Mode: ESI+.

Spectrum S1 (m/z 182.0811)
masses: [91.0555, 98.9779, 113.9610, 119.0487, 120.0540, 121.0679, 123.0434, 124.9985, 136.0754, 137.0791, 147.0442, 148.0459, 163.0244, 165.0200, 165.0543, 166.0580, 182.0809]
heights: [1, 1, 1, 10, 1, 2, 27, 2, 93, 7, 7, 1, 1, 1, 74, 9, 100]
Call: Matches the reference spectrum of Tyrosine. Formula C9H11NO3, ion [M+H]+, structure NC(Cc1ccc(O)cc1)C(=O)O. Compound class: Organic acids and derivatives > Carboxylic acids and derivatives. tR 34 s.
Peak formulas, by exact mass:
119.0487: C8H7O+
123.0434: C7H7O2+
136.0754: C8H10NO+
147.0442: C9H7O2+
165.0543: C9H9O3+
182.0809: precursor

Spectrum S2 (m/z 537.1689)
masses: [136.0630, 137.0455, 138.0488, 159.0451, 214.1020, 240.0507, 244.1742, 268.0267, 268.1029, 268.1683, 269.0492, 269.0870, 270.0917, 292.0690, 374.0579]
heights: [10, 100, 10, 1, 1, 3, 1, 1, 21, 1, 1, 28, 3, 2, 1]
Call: The ion is C20H25N8O10+. Likely class: Purine nucleosides. (p = 0.91). tR 62 s.
Peak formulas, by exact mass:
137.0455: C5H5N4O+
Ranked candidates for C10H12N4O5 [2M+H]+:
0.30 Inosine, O=c1nc[nH]c2c1ncn2C1OC(CO)C(O)C1O
0.70 other

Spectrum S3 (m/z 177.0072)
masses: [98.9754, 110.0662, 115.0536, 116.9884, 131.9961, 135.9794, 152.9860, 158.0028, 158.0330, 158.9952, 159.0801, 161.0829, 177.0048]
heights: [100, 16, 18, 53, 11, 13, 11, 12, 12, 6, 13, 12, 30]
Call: No confident match or formula. tR 76 s.

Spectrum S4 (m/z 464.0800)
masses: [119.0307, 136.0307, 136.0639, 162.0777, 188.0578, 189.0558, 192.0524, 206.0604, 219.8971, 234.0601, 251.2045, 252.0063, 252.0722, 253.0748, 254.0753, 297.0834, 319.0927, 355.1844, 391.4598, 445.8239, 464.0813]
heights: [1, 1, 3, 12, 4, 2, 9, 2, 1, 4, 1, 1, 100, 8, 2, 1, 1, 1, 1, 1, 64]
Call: Putatively 2-[[9-[(2S,3S,4R,5R)-3,4-dihydroxy-5-(phosphonooxymethyl)oxolan-2-yl]purin-6-yl]amino]butanedioic acid (C14H18N5O11P, [M+H]+): O=C(O)CC(Nc1ncnc2c1ncn2C1OC(COP(=O)(O)O)C(O)C1O)C(=O)O. Belongs to Nucleosides, nucleotides, and analogues > Purine nucleotides. tR 88 s.
Peak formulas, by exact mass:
162.0777: C7H8N5+
192.0524: C5H11N3O3P+
252.0722: C9H10N5O4+ (*n1cnc2c(NC(CC(=O)O)C(=O)O)ncnc21)
464.0813: precursor

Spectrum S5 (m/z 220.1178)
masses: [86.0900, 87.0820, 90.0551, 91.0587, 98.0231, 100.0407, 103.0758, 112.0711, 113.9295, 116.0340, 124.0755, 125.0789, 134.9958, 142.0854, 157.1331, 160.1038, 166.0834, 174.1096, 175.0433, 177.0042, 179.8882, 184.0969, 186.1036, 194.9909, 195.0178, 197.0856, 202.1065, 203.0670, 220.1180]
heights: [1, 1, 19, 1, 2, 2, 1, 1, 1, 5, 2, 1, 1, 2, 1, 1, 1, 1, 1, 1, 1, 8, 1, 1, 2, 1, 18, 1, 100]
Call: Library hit: pantothenic acid; C9H17NO5; [M+H]+; CC(C)(CO)C(O)C(=O)NCCC(=O)O. Class: Organooxygen compounds. tR 99 s.
Peak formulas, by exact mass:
90.0551: C3H8NO2+
98.0231: C4H4NO2+
103.0758: C5H11O2+ (*C(O)C(C)(C)CO)
116.0340: C4H6NO3+ (*C(=O)NCCC(=O)O)
124.0755: C7H10NO+
142.0854: C7H12NO2+
184.0969: C9H14NO3+
202.1065: C9H16NO4+
220.1180: precursor

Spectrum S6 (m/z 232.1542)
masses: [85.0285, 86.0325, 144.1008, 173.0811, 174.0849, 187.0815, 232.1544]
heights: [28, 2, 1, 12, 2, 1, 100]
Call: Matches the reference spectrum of CAR 4:0: C11H21NO4, ion [M+H]+. Compound class: acylcarnitine. tR 104 s.
Peak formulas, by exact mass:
85.0285: C4H5O2+
144.1008: C7H14NO2+
173.0811: C8H13O4+
232.1544: precursor

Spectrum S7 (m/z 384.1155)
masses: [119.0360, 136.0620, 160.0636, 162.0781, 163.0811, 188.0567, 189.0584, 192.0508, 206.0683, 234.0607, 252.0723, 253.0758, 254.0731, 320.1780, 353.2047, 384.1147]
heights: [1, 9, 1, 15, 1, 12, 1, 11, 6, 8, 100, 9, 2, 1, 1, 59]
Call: [M+H]+, C14H17N5O8, O=C(O)CC(Nc1ncnc2c1ncn2C1OC(CO)C(O)C1O)C(=O)O, S-N6-succinyladenosine [level 2]. Belongs to Nucleosides, nucleotides, and analogues > Purine nucleosides. tR 104 s.
Peak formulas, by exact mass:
136.0620: C5H6N5+ protonated adenine
188.0567: C8H6N5O+
252.0723: C9H10N5O4+ (*n1cnc2c(NC(CC(=O)O)C(=O)O)ncnc21)
384.1147: precursor

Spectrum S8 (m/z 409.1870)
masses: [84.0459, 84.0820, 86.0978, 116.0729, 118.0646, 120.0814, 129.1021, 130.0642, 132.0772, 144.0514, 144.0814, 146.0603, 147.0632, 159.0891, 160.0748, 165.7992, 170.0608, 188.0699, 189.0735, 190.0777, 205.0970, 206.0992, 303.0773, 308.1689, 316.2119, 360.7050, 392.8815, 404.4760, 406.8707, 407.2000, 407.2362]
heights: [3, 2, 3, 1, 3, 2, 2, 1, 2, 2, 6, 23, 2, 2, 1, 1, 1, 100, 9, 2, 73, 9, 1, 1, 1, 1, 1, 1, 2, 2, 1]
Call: The ion is C22H25N4O4+. (p = 0.99). tR 109 s.
Peak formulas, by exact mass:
144.0814: C10H10N+
146.0603: C9H8NO+
188.0699: C11H10NO2+
205.0970: C11H13N2O2+

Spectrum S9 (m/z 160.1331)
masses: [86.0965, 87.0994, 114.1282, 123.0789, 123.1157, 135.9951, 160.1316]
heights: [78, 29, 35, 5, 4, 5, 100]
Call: The ion is C8H18NO2+. (p = 1.00). tR 121 s.
Peak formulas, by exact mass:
86.0965: C5H12N+
114.1282: C7H16N+
160.1316: precursor

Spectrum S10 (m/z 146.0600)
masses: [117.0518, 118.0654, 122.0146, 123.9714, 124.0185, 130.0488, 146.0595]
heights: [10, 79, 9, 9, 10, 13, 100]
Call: The ion is C9H8NO+. (p = 0.99). tR 138 s.
Peak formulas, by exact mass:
118.0654: C8H8N+
146.0595: precursor

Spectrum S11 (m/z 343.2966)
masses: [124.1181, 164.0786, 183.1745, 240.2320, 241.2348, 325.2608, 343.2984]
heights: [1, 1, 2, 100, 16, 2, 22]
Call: The ion is C19H39N2O3+. Likely class: Carboxylic acids and derivatives. (p = 1.00). tR 183 s.
Peak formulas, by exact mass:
240.2320: C15H30NO+
343.2984: precursor

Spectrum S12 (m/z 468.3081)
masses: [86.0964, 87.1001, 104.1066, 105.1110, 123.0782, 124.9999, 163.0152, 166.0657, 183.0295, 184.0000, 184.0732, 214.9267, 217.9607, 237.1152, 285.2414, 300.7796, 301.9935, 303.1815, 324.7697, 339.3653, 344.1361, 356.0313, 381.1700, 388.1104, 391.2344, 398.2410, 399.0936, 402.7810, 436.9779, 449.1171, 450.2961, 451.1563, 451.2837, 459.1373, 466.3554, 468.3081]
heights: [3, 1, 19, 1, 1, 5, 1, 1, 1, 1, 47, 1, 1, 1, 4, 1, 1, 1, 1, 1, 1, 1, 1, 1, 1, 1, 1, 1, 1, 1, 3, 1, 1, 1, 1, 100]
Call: Lipid: LPC 14:0 (C22H46NO7P, [M+H]+). tR 221 s.
Peak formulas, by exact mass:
86.0964: C5H12N+
104.1066: C5H14NO+
124.9999: C2H6O4P+
184.0732: C5H15NO4P+
285.2414: C17H33O3+
450.2961: C22H45NO6P+
468.3081: precursor

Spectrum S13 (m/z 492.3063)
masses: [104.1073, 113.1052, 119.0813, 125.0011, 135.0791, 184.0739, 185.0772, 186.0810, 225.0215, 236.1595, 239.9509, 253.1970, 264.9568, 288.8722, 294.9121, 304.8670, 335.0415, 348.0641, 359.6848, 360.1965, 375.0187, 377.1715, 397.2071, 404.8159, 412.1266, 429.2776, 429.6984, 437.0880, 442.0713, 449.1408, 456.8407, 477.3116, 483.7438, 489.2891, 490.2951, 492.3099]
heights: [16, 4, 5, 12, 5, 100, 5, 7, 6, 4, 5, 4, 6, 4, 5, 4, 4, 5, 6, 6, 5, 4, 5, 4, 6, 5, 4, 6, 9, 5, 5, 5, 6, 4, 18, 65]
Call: [M+H]+ of LPC 16:2, C24H46NO7P (rule-based lipid annotation). tR 222 s.
Peak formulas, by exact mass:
104.1073: C5H14NO+
184.0739: C5H15NO4P+
429.2776: C23H42O5P+
492.3099: precursor

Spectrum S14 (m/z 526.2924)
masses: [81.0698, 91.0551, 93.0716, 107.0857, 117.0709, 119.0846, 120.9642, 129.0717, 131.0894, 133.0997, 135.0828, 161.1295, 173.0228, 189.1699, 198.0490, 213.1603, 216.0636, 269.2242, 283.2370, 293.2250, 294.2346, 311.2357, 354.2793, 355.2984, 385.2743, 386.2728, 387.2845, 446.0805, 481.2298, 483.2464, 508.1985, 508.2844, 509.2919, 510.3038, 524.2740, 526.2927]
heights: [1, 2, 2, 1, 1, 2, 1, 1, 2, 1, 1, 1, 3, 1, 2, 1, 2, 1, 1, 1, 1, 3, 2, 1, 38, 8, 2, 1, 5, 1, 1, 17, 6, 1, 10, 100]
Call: Level 3: LPE 22:6 | C27H44NO7P | [M+H]+. tR 246 s.
Peak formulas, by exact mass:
119.0846: C9H11+
216.0636: C5H15NO6P+
311.2357: C22H31O+
354.2793: C24H36NO+
385.2743: C25H37O3+
526.2927: precursor

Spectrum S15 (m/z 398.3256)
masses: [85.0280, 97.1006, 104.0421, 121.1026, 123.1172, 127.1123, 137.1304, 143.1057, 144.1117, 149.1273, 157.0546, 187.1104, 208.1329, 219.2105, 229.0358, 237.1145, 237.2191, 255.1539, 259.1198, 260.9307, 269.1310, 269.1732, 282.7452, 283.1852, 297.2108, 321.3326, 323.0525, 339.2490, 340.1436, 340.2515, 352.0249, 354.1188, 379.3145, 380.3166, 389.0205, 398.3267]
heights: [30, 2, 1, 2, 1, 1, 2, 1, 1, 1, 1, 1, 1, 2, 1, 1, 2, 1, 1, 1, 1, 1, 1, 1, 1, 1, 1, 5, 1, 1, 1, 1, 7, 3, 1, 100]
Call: The ion is C23H44NO4+. Likely class: Fatty Acyls. (p = 0.97). tR 251 s.
Peak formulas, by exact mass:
85.0280: C4H5O2+
97.1006: C7H13+
219.2105: C16H27+
398.3267: precursor

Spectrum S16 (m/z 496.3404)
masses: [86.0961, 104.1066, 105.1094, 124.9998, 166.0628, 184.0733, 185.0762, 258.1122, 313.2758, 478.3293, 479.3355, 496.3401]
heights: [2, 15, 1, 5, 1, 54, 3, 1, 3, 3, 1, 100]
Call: Fragments are those of a lysophosphatidylcholine. Mass fits LPC 16:0, C24H50NO7P, as [M+H]+. tR 264 s.
Peak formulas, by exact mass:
104.1066: C5H14NO+
124.9998: C2H6O4P+
184.0733: C5H15NO4P+
478.3293: C24H49NO6P+
496.3401: precursor

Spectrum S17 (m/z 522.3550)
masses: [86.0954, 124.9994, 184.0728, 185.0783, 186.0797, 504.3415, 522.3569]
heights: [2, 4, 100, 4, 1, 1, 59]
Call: The ion is C26H53NO7P+. Likely class: Glycerophospholipids. (p = 1.00). tR 273 s.
Peak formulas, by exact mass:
184.0728: C5H15NO4P+
522.3569: precursor

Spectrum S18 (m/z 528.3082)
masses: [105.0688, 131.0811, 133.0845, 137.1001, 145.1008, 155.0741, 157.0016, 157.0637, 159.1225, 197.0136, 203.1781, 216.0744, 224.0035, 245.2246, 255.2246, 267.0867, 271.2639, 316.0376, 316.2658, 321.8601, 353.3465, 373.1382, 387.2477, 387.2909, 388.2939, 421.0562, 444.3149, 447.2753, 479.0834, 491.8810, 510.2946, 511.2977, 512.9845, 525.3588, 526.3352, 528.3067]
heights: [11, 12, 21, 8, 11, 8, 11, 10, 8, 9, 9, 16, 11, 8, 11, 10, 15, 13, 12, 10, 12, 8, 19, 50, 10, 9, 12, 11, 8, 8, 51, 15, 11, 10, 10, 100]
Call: Fragments are those of a lysophosphatidylethanolamine. Mass fits LPE 22:5, C27H46NO7P, as [M+H]+. tR 274 s.
Peak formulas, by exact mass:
105.0688: C8H9+
145.1008: C11H13+
157.0637: C11H9O+
271.2639: C17H35O2+
528.3067: precursor

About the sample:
Instrument: maXis
Run details: run type: pooled QC
Project: CalTech murine model autism study
MassIVE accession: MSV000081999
